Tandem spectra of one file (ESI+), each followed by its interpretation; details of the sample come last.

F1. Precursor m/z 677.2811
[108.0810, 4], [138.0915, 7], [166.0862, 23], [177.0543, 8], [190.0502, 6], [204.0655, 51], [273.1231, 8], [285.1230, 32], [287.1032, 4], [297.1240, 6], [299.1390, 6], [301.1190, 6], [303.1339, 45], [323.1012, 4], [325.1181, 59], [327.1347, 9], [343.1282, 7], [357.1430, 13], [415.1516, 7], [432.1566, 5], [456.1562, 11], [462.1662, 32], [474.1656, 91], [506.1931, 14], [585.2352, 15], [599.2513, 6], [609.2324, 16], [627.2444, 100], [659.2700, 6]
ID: Ion C35H41N4O10+, likely [M+H]+ of C35H40N4O10; structure open. Class: Tetrapyrroles and derivatives. Eluted at 5.3 min.
Peaks: 659.2700 = C35H39N4O9+ (loss of H2O) | 627.2444 = C34H35N4O8+ (loss of CH6O2) | 609.2324 = C31H35N3O10+• | 599.2513 = C33H35N4O7+ (loss of C2H6O3) | 585.2352 = C32H33N4O7+ (loss of C3H8O3) | 506.1931 = C27H28N3O7+ | 474.1656 = C26H24N3O6+ | 462.1662 = C25H24N3O6+ | 456.1562 = C26H22N3O5+ | 432.1566 = C24H22N3O5+ | 415.1516 = C21H23N2O7+ | 343.1282 = C18H19N2O5+ | 327.1347 = C18H19N2O4+ | 325.1181 = C18H17N2O4+ | 303.1339 = C16H19N2O4+ | 301.1190 = C16H17N2O4+ | 299.1390 = C17H19N2O3+ | 297.1240 = C17H17N2O3+ | 287.1032 = C15H15N2O4+ | 285.1230 = C16H17N2O3+ | 273.1231 = C15H17N2O3+ | 204.0655 = C11H10NO3+ | 190.0502 = C10H8NO3+ | 177.0543 = C10H9O3+ | 166.0862 = C9H12NO2+ | 138.0915 = C8H12NO+ | 108.0810 = C7H10N+

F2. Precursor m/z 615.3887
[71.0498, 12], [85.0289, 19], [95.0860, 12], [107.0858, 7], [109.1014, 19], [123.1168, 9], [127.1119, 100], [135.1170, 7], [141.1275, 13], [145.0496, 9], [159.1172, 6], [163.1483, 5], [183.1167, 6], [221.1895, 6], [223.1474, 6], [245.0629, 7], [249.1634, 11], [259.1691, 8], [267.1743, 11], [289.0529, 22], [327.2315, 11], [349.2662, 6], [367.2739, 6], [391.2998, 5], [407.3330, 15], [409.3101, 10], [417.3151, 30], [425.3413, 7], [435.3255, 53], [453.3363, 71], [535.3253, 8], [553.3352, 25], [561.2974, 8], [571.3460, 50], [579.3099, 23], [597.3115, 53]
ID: Composition C36H55O8+; not identified further. Eluted at 5.3 min.
Peaks: 535.3253 = C30H47O8+ (loss of C6H8) | 453.3363 = C30H45O3+ | 435.3255 = C30H43O2+ | 425.3413 = C29H45O2+ | 417.3151 = C30H41O+ | 409.3101 = C28H41O2+ | 407.3330 = C29H43O+ | 391.2998 = C28H39O+ | 327.2315 = C22H31O2+ | 267.1743 = C19H23O+ | 259.1691 = C17H23O2+ | 249.1634 = C19H21+ | 221.1895 = C15H25O+ | 183.1167 = C14H15+ | 163.1483 = C12H19+ | 159.1172 = C12H15+ | 145.0496 = C6H9O4+ | 141.1275 = C9H17O+ | 135.1170 = C10H15+ | 127.1119 = C8H15O+ | 109.1014 = C8H13+ | 107.0858 = C8H11+ | 95.0860 = C7H11+ | 85.0289 = C4H5O2+ | 71.0498 = C4H7O+

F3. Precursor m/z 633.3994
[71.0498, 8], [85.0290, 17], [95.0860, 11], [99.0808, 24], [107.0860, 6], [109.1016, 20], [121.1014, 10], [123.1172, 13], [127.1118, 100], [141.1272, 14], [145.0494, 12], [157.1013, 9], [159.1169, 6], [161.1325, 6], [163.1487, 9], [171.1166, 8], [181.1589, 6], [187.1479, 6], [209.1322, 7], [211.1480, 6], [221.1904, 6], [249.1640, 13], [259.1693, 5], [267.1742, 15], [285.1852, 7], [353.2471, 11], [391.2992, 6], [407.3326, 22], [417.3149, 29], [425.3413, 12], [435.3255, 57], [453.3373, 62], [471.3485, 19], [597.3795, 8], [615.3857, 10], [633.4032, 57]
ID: Composition C36H57O9+; not identified further. Eluted at 5.3 min.
Peaks: 633.4032 = C36H57O9+ (precursor) | 597.3795 = C36H53O7+ (loss of 2 H2O) | 471.3485 = C30H47O4+ | 453.3373 = C30H45O3+ | 435.3255 = C30H43O2+ | 425.3413 = C29H45O2+ | 407.3326 = C29H43O+ | 391.2992 = C28H39O+ | 353.2471 = C24H33O2+ | 285.1852 = C19H25O2+ | 267.1742 = C19H23O+ | 259.1693 = C17H23O2+ | 249.1640 = C19H21+ | 221.1904 = C15H25O+ | 211.1480 = C16H19+ | 209.1322 = C16H17+ | 187.1479 = C14H19+ | 181.1589 = C12H21O+ | 171.1166 = C13H15+ | 163.1487 = C12H19+ | 161.1325 = C12H17+ | 159.1169 = C12H15+ | 157.1013 = C12H13+ | 145.0494 = C6H9O4+ | 141.1272 = C9H17O+ | 127.1118 = C8H15O+ | 121.1014 = C9H13+ | 109.1016 = C8H13+ | 107.0860 = C8H11+ | 99.0808 = C6H11O+ | 95.0860 = C7H11+ | 85.0290 = C4H5O2+ | 71.0498 = C4H7O+

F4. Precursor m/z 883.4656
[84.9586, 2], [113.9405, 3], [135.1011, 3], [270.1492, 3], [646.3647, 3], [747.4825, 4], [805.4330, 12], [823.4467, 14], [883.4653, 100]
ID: Unassigned. Eluted at 5.3 min.

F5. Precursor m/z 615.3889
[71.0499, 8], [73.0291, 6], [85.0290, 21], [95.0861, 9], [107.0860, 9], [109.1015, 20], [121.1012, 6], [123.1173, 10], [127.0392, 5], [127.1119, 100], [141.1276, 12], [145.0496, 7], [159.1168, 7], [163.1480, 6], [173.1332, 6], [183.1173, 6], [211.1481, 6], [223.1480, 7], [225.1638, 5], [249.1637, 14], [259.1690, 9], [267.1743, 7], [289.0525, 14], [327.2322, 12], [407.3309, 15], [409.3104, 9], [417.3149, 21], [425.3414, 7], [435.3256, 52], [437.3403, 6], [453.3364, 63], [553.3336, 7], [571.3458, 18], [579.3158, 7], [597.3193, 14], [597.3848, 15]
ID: Composition C36H55O8+; not identified further. Eluted at 5.3 min.
Peaks: 453.3364 = C30H45O3+ | 435.3256 = C30H43O2+ | 425.3414 = C29H45O2+ | 417.3149 = C30H41O+ | 409.3104 = C28H41O2+ | 407.3309 = C29H43O+ | 327.2322 = C22H31O2+ | 267.1743 = C19H23O+ | 259.1690 = C17H23O2+ | 249.1637 = C19H21+ | 225.1638 = C17H21+ | 223.1480 = C17H19+ | 211.1481 = C16H19+ | 183.1173 = C14H15+ | 173.1332 = C13H17+ | 163.1480 = C12H19+ | 159.1168 = C12H15+ | 145.0496 = C6H9O4+ | 141.1276 = C9H17O+ | 127.1119 = C8H15O+ | 127.0392 = C6H7O3+ | 121.1012 = C9H13+ | 109.1015 = C8H13+ | 107.0860 = C8H11+ | 95.0861 = C7H11+ | 85.0290 = C4H5O2+ | 73.0291 = C3H5O2+ | 71.0499 = C4H7O+

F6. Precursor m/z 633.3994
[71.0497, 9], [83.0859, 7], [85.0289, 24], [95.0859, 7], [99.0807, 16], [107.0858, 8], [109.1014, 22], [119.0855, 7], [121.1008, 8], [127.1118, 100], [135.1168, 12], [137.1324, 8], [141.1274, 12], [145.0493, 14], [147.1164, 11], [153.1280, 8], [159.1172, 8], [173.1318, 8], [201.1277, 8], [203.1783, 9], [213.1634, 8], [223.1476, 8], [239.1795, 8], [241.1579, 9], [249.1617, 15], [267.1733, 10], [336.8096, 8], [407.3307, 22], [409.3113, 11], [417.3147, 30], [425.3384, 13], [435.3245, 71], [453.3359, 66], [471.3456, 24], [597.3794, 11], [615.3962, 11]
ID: Composition C36H57O9+; not identified further. Eluted at 5.3 min.
Peaks: 597.3794 = C36H53O7+ (loss of 2 H2O) | 453.3359 = C30H45O3+ | 409.3113 = C28H41O2+ | 407.3307 = C29H43O+ | 239.1795 = C18H23+ | 223.1476 = C17H19+ | 213.1634 = C16H21+ | 201.1277 = C14H17O+ | 159.1172 = C12H15+ | 153.1280 = C10H17O+ | 147.1164 = C11H15+ | 145.0493 = C6H9O4+ | 141.1274 = C9H17O+ | 137.1324 = C10H17+ | 135.1168 = C10H15+ | 127.1118 = C8H15O+ | 121.1008 = C9H13+ | 119.0855 = C9H11+ | 109.1014 = C8H13+ | 107.0858 = C8H11+ | 99.0807 = C6H11O+ | 95.0859 = C7H11+ | 85.0289 = C4H5O2+ | 83.0859 = C6H11+ | 71.0497 = C4H7O+

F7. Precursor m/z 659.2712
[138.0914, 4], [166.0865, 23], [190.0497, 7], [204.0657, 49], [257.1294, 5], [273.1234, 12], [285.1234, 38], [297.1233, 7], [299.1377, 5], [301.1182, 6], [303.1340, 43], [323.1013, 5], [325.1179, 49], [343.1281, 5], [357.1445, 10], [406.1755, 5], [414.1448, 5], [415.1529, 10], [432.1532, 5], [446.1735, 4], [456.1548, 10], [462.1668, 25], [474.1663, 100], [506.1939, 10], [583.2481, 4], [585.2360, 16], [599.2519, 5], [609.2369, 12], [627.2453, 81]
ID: Level 3: related to the [M+H]+ ion of Ep-PxB-6, C=CC1=C(C)C(=Cc2[nH]c(C3c4[nH]c(Cc5[nH]c(C=O)c(C)c5CCO)c(C)c4C(=O)C3C(=O)OC)c(CCC(=O)O)c2C)NC1=O, with +O (+15.9949 Da). Likely C35H38N4O9, observed as [M+H]+. Most simply an extra oxygen (hydroxylated or oxidized form), position undetermined. The link is tentative. Eluted at 5.3 min.
Peaks: 627.2453 = C34H35N4O8+ (loss of CH4O) | 609.2369 = C34H33N4O7+ (loss of CH6O2) | 599.2519 = C33H35N4O7+ (loss of C2H4O2) | 585.2360 = C32H33N4O7+ (loss of C3H6O2) | 583.2481 = C34H35N2O7+ (loss of CH4N2O2) | 506.1939 = C27H28N3O7+ | 474.1663 = C26H24N3O6+ | 462.1668 = C25H24N3O6+ | 456.1548 = C26H22N3O5+ | 446.1735 = C25H24N3O5+ | 415.1529 = C21H23N2O7+ | 414.1448 = C24H20N3O4+ | 406.1755 = C23H24N3O4+ | 357.1445 = C19H21N2O5+ | 343.1281 = C18H19N2O5+ | 325.1179 = C18H17N2O4+ | 303.1340 = C16H19N2O4+ | 301.1182 = C16H17N2O4+ | 297.1233 = C17H17N2O3+ | 285.1234 = C16H17N2O3+ | 273.1234 = C15H17N2O3+ | 204.0657 = C11H10NO3+ | 190.0497 = C10H8NO3+ | 166.0865 = C9H12NO2+ | 138.0914 = C8H12NO+

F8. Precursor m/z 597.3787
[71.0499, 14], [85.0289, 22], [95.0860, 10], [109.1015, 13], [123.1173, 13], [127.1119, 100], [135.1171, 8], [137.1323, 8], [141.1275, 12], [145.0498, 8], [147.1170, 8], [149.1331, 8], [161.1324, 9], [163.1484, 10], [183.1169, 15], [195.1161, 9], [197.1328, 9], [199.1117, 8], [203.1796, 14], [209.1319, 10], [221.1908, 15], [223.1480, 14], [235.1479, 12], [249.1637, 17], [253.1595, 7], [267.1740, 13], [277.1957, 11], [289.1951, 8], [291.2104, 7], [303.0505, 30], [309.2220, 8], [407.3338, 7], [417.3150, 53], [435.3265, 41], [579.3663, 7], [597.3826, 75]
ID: Tentative composition C36H53O7+. Eluted at 5.3 min.
Peaks: 597.3826 = C36H53O7+ (precursor) | 435.3265 = C30H43O2+ | 417.3150 = C30H41O+ | 407.3338 = C29H43O+ | 309.2220 = C22H29O+ | 303.0505 = C15H11O7+ | 291.2104 = C22H27+ | 289.1951 = C22H25+ | 277.1957 = C21H25+ | 267.1740 = C19H23O+ | 253.1595 = C18H21O+ | 249.1637 = C19H21+ | 235.1479 = C18H19+ | 223.1480 = C17H19+ | 221.1908 = C15H25O+ | 203.1796 = C15H23+ | 199.1117 = C14H15O+ | 197.1328 = C15H17+ | 183.1169 = C14H15+ | 163.1484 = C12H19+ | 161.1324 = C12H17+ | 149.1331 = C11H17+ | 147.1170 = C11H15+ | 145.0498 = C6H9O4+ | 141.1275 = C9H17O+ | 137.1323 = C10H17+ | 135.1171 = C10H15+ | 127.1119 = C8H15O+ | 109.1015 = C8H13+ | 95.0860 = C7H11+ | 85.0289 = C4H5O2+ | 71.0499 = C4H7O+

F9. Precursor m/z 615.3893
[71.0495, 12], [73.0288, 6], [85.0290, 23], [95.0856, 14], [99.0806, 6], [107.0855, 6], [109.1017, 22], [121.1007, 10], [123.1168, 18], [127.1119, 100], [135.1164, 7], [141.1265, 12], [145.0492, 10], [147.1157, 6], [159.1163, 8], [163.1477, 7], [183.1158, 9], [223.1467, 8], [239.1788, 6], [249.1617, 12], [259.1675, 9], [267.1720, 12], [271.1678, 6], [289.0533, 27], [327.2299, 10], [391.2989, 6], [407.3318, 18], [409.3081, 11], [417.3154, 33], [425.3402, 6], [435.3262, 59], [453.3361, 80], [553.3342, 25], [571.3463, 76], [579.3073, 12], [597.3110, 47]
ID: Composition C36H55O8+; not identified further. Eluted at 5.3 min.
Peaks: 453.3361 = C30H45O3+ | 435.3262 = C30H43O2+ | 417.3154 = C30H41O+ | 407.3318 = C29H43O+ | 391.2989 = C28H39O+ | 163.1477 = C12H19+ | 159.1163 = C12H15+ | 145.0492 = C6H9O4+ | 135.1164 = C10H15+ | 127.1119 = C8H15O+ | 121.1007 = C9H13+ | 109.1017 = C8H13+ | 107.0855 = C8H11+ | 99.0806 = C6H11O+ | 95.0856 = C7H11+ | 85.0290 = C4H5O2+ | 73.0288 = C3H5O2+ | 71.0495 = C4H7O+

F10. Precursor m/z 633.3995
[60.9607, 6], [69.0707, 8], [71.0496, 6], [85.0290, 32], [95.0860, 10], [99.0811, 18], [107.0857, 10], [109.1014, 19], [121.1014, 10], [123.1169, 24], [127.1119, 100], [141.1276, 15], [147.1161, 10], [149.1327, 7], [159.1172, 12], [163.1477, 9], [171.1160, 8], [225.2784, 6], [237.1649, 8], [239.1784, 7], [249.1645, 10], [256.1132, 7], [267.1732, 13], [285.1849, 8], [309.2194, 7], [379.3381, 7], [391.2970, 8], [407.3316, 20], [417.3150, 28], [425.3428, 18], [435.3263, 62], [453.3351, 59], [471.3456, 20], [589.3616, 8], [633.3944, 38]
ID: Composition C36H57O9+; not identified further. Eluted at 5.3 min.
Peaks: 633.3944 = C36H57O9+ (precursor) | 435.3263 = C30H43O2+ | 425.3428 = C29H45O2+ | 407.3316 = C29H43O+ | 379.3381 = C28H43+ | 285.1849 = C19H25O2+ | 249.1645 = C19H21+ | 237.1649 = C18H21+ | 163.1477 = C12H19+ | 159.1172 = C12H15+ | 149.1327 = C11H17+ | 141.1276 = C9H17O+ | 127.1119 = C8H15O+ | 121.1014 = C9H13+ | 109.1014 = C8H13+ | 107.0857 = C8H11+ | 99.0811 = C6H11O+ | 95.0860 = C7H11+ | 85.0290 = C4H5O2+ | 71.0496 = C4H7O+ | 69.0707 = C5H9+

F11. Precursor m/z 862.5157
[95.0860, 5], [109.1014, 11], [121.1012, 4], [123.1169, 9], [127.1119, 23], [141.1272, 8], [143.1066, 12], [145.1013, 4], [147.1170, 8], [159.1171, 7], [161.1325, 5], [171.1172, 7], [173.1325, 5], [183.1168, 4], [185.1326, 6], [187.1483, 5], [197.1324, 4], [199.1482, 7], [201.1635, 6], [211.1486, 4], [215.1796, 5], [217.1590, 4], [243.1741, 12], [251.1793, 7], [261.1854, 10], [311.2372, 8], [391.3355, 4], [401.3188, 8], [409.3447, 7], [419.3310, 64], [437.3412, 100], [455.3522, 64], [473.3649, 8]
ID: Ion C43H76NO16+, likely [M+NH4]+ of C43H72O16; structure open. Class: Steroids and steroid derivatives. Eluted at 5.3 min.
Peaks: 473.3649 = C30H49O4+ | 455.3522 = C30H47O3+ | 437.3412 = C30H45O2+ | 419.3310 = C30H43O+ | 391.3355 = C29H43+ | 311.2372 = C22H31O+ | 261.1854 = C17H25O2+ | 251.1793 = C19H23+ | 243.1741 = C17H23O+ | 217.1590 = C15H21O+ | 215.1796 = C16H23+ | 211.1486 = C16H19+ | 201.1635 = C15H21+ | 199.1482 = C15H19+ | 197.1324 = C15H17+ | 187.1483 = C14H19+ | 185.1326 = C14H17+ | 183.1168 = C14H15+ | 173.1325 = C13H17+ | 171.1172 = C13H15+ | 161.1325 = C12H17+ | 159.1171 = C12H15+ | 147.1170 = C11H15+ | 145.1013 = C11H13+ | 143.1066 = C8H15O2+ | 141.1272 = C9H17O+ | 127.1119 = C8H15O+ | 121.1012 = C9H13+ | 109.1014 = C8H13+ | 95.0860 = C7H11+
Candidates for C43H72O16 [M+NH4]+, with the chance of each: CC(=O)OC1C(O)COC(OC(C)(C)C(O)CCC(C)C2C(O)CC3(C)C4C(O)CC5C(C)(C)C(OC6OC(CO)C(O)C(O)C6O)CCC56CC46CCC23CO)C1O, p=0.13 | none of these, p=0.87

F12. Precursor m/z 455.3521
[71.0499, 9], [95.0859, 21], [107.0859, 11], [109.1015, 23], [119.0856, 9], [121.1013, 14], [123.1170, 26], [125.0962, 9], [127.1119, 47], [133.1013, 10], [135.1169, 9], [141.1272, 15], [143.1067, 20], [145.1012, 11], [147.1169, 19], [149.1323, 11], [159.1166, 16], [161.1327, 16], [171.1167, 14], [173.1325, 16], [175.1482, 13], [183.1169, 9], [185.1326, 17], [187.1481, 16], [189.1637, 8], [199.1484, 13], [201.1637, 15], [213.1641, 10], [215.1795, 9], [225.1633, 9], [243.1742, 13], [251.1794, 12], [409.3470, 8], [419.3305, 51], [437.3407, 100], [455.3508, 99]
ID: Composition C30H47O3+; not identified further. Eluted at 5.3 min.
Peaks: 455.3508 = C30H47O3+ (precursor) | 437.3407 = C30H45O2+ (loss of H2O) | 419.3305 = C30H43O+ (loss of 2 H2O) | 409.3470 = C29H45O+ (loss of CH2O2) | 251.1794 = C19H23+ | 243.1742 = C17H23O+ | 225.1633 = C17H21+ | 215.1795 = C16H23+ | 213.1641 = C16H21+ | 201.1637 = C15H21+ | 199.1484 = C15H19+ | 189.1637 = C14H21+ | 187.1481 = C14H19+ | 185.1326 = C14H17+ | 183.1169 = C14H15+ | 175.1482 = C13H19+ | 173.1325 = C13H17+ | 171.1167 = C13H15+ | 161.1327 = C12H17+ | 159.1166 = C12H15+ | 149.1323 = C11H17+ | 147.1169 = C11H15+ | 145.1012 = C11H13+ | 143.1067 = C8H15O2+ | 141.1272 = C9H17O+ | 135.1169 = C10H15+ | 133.1013 = C10H13+ | 127.1119 = C8H15O+ | 125.0962 = C8H13O+ | 121.1013 = C9H13+ | 119.0856 = C9H11+ | 109.1015 = C8H13+ | 107.0859 = C8H11+ | 95.0859 = C7H11+ | 71.0499 = C4H7O+

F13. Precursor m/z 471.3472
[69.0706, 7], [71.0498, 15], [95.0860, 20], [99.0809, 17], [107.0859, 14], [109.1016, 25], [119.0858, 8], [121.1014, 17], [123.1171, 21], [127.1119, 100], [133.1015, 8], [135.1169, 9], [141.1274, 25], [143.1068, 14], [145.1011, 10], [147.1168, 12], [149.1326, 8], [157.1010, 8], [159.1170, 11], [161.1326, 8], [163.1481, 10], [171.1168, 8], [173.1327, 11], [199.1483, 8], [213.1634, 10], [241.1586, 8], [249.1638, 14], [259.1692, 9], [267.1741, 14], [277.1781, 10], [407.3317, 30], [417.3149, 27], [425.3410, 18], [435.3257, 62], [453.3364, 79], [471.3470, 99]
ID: Composition C30H47O4+; not identified further. Eluted at 5.4 min.
Peaks: 471.3470 = C30H47O4+ (precursor) | 453.3364 = C30H45O3+ (loss of H2O) | 435.3257 = C30H43O2+ (loss of 2 H2O) | 425.3410 = C29H45O2+ (loss of CH2O2) | 417.3149 = C30H41O+ (loss of 3 H2O) | 407.3317 = C29H43O+ (loss of CH2O2 + H2O) | 267.1741 = C19H23O+ | 259.1692 = C17H23O2+ | 249.1638 = C19H21+ | 241.1586 = C17H21O+ | 213.1634 = C16H21+ | 199.1483 = C15H19+ | 173.1327 = C13H17+ | 171.1168 = C13H15+ | 163.1481 = C12H19+ | 161.1326 = C12H17+ | 159.1170 = C12H15+ | 157.1010 = C12H13+ | 149.1326 = C11H17+ | 147.1168 = C11H15+ | 145.1011 = C11H13+ | 143.1068 = C8H15O2+ | 141.1274 = C9H17O+ | 135.1169 = C10H15+ | 133.1015 = C10H13+ | 127.1119 = C8H15O+ | 121.1014 = C9H13+ | 119.0858 = C9H11+ | 109.1016 = C8H13+ | 107.0859 = C8H11+ | 99.0809 = C6H11O+ | 95.0860 = C7H11+ | 71.0498 = C4H7O+ | 69.0706 = C5H9+

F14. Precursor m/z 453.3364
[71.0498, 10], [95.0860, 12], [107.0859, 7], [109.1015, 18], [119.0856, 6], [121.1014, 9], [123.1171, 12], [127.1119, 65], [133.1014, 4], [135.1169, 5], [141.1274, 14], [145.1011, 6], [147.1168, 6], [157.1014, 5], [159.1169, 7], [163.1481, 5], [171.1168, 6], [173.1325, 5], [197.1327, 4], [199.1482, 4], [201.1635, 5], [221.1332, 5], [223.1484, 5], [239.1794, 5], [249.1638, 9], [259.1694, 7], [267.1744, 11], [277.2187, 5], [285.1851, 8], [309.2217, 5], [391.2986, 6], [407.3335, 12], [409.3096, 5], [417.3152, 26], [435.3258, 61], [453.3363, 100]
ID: Composition C30H45O3+; not identified further. Class: Steroids and steroid derivatives. Possibly formed in the source. Eluted at 5.4 min.
Peaks: 453.3363 = C30H45O3+ (precursor) | 435.3258 = C30H43O2+ (loss of H2O) | 417.3152 = C30H41O+ (loss of 2 H2O) | 409.3096 = C28H41O2+ (loss of C2H4O) | 407.3335 = C29H43O+ (loss of CH2O2) | 391.2986 = C28H39O+ (loss of C2H6O2) | 309.2217 = C22H29O+ | 285.1851 = C19H25O2+ | 267.1744 = C19H23O+ | 259.1694 = C17H23O2+ | 249.1638 = C19H21+ | 239.1794 = C18H23+ | 223.1484 = C17H19+ | 221.1332 = C17H17+ | 201.1635 = C15H21+ | 199.1482 = C15H19+ | 197.1327 = C15H17+ | 173.1325 = C13H17+ | 171.1168 = C13H15+ | 163.1481 = C12H19+ | 159.1169 = C12H15+ | 157.1014 = C12H13+ | 147.1168 = C11H15+ | 145.1011 = C11H13+ | 141.1274 = C9H17O+ | 135.1169 = C10H15+ | 133.1014 = C10H13+ | 127.1119 = C8H15O+ | 121.1014 = C9H13+ | 119.0856 = C9H11+ | 109.1015 = C8H13+ | 107.0859 = C8H11+ | 95.0860 = C7H11+ | 71.0498 = C4H7O+

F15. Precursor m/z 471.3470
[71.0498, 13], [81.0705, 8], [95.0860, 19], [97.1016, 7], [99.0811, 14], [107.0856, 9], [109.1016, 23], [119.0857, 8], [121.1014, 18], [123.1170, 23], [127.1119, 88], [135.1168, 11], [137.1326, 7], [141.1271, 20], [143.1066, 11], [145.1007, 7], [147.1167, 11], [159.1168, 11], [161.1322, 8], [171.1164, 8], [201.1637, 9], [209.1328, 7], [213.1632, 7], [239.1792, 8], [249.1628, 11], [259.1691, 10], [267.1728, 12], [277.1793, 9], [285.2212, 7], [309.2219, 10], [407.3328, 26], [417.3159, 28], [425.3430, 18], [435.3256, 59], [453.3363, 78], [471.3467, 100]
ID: Composition C30H47O4+; not identified further. Eluted at 5.4 min.
Peaks: 471.3467 = C30H47O4+ (precursor) | 453.3363 = C30H45O3+ (loss of H2O) | 435.3256 = C30H43O2+ (loss of 2 H2O) | 425.3430 = C29H45O2+ (loss of CH2O2) | 417.3159 = C30H41O+ (loss of 3 H2O) | 407.3328 = C29H43O+ (loss of CH2O2 + H2O) | 309.2219 = C22H29O+ | 285.2212 = C20H29O+ | 277.1793 = C17H25O3+ | 259.1691 = C17H23O2+ | 239.1792 = C18H23+ | 213.1632 = C16H21+ | 209.1328 = C16H17+ | 201.1637 = C15H21+ | 171.1164 = C13H15+ | 161.1322 = C12H17+ | 159.1168 = C12H15+ | 147.1167 = C11H15+ | 145.1007 = C11H13+ | 143.1066 = C8H15O2+ | 141.1271 = C9H17O+ | 137.1326 = C10H17+ | 135.1168 = C10H15+ | 127.1119 = C8H15O+ | 121.1014 = C9H13+ | 119.0857 = C9H11+ | 109.1016 = C8H13+ | 107.0856 = C8H11+ | 99.0811 = C6H11O+ | 97.1016 = C7H13+ | 95.0860 = C7H11+ | 81.0705 = C6H9+ | 71.0498 = C4H7O+

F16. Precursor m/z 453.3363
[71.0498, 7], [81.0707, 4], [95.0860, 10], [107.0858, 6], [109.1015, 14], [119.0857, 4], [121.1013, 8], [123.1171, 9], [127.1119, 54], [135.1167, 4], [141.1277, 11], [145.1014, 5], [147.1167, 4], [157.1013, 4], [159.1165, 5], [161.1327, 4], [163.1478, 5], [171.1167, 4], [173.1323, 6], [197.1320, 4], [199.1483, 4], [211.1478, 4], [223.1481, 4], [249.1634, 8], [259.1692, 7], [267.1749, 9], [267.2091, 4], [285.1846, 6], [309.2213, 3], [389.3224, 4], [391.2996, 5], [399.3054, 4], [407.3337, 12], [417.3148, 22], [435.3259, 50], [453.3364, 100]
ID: Composition C30H45O3+; not identified further. Class: Steroids and steroid derivatives. Possibly formed in the source. Eluted at 5.4 min.
Peaks: 453.3364 = C30H45O3+ (precursor) | 435.3259 = C30H43O2+ (loss of H2O) | 417.3148 = C30H41O+ (loss of 2 H2O) | 407.3337 = C29H43O+ (loss of CH2O2) | 399.3054 = C30H39+ (loss of 3 H2O) | 391.2996 = C28H39O+ (loss of C2H6O2) | 389.3224 = C29H41+ (loss of CH2O2 + H2O) | 309.2213 = C22H29O+ | 285.1846 = C19H25O2+ | 267.1749 = C19H23O+ | 259.1692 = C17H23O2+ | 249.1634 = C19H21+ | 223.1481 = C17H19+ | 211.1478 = C16H19+ | 199.1483 = C15H19+ | 197.1320 = C15H17+ | 173.1323 = C13H17+ | 171.1167 = C13H15+ | 163.1478 = C12H19+ | 161.1327 = C12H17+ | 159.1165 = C12H15+ | 157.1013 = C12H13+ | 147.1167 = C11H15+ | 145.1014 = C11H13+ | 141.1277 = C9H17O+ | 135.1167 = C10H15+ | 127.1119 = C8H15O+ | 121.1013 = C9H13+ | 119.0857 = C9H11+ | 109.1015 = C8H13+ | 107.0858 = C8H11+ | 95.0860 = C7H11+ | 81.0707 = C6H9+ | 71.0498 = C4H7O+

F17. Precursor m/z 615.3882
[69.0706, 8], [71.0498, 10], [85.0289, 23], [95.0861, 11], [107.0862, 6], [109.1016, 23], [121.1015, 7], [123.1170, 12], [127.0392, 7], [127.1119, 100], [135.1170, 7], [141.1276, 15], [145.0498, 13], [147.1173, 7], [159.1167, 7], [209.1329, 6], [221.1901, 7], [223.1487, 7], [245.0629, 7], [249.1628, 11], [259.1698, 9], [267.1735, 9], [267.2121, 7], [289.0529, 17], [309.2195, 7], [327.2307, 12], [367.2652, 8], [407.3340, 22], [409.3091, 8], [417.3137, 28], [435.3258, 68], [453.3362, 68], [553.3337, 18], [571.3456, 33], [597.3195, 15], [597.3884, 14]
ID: Composition C36H55O8+; not identified further. Eluted at 5.4 min.
Peaks: 453.3362 = C30H45O3+ | 435.3258 = C30H43O2+ | 409.3091 = C28H41O2+ | 407.3340 = C29H43O+ | 367.2652 = C25H35O2+ | 267.2121 = C20H27+ | 259.1698 = C17H23O2+ | 223.1487 = C17H19+ | 221.1901 = C15H25O+ | 209.1329 = C16H17+ | 159.1167 = C12H15+ | 147.1173 = C11H15+ | 145.0498 = C6H9O4+ | 141.1276 = C9H17O+ | 135.1170 = C10H15+ | 127.1119 = C8H15O+ | 127.0392 = C6H7O3+ | 121.1015 = C9H13+ | 109.1016 = C8H13+ | 107.0862 = C8H11+ | 95.0861 = C7H11+ | 85.0289 = C4H5O2+ | 71.0498 = C4H7O+ | 69.0706 = C5H9+

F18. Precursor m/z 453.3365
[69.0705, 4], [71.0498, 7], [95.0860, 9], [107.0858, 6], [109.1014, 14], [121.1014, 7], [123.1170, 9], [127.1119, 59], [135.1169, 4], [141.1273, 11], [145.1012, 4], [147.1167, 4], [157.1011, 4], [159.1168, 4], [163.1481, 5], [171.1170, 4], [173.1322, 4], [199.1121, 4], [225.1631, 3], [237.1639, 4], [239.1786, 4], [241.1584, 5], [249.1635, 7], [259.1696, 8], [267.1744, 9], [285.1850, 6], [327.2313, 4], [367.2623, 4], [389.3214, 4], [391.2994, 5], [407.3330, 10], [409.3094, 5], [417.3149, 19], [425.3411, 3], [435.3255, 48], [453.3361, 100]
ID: Composition C30H45O3+; not identified further. Class: Steroids and steroid derivatives. Possibly formed in the source. Eluted at 5.4 min.
Peaks: 453.3361 = C30H45O3+ (precursor) | 435.3255 = C30H43O2+ (loss of H2O) | 425.3411 = C29H45O2+ (loss of CO) | 417.3149 = C30H41O+ (loss of 2 H2O) | 409.3094 = C28H41O2+ (loss of C2H4O) | 407.3330 = C29H43O+ (loss of CH2O2) | 391.2994 = C28H39O+ (loss of C2H6O2) | 389.3214 = C29H41+ (loss of CH2O2 + H2O) | 367.2623 = C25H35O2+ (loss of C5H10O) | 327.2313 = C22H31O2+ | 285.1850 = C19H25O2+ | 267.1744 = C19H23O+ | 259.1696 = C17H23O2+ | 249.1635 = C19H21+ | 241.1584 = C17H21O+ | 237.1639 = C18H21+ | 199.1121 = C14H15O+ | 173.1322 = C13H17+ | 171.1170 = C13H15+ | 163.1481 = C12H19+ | 159.1168 = C12H15+ | 157.1011 = C12H13+ | 147.1167 = C11H15+ | 145.1012 = C11H13+ | 141.1273 = C9H17O+ | 135.1169 = C10H15+ | 127.1119 = C8H15O+ | 121.1014 = C9H13+ | 109.1014 = C8H13+ | 107.0858 = C8H11+ | 95.0860 = C7H11+ | 71.0498 = C4H7O+ | 69.0705 = C5H9+

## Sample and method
Sample origin: Astragalus canadensis
Acquired on: Orbitrap Fusion
Study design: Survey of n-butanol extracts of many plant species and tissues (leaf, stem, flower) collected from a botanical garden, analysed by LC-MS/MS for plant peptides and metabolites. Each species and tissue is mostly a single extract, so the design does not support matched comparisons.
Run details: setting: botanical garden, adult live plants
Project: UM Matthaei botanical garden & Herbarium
Tags: Plant peptides
Repository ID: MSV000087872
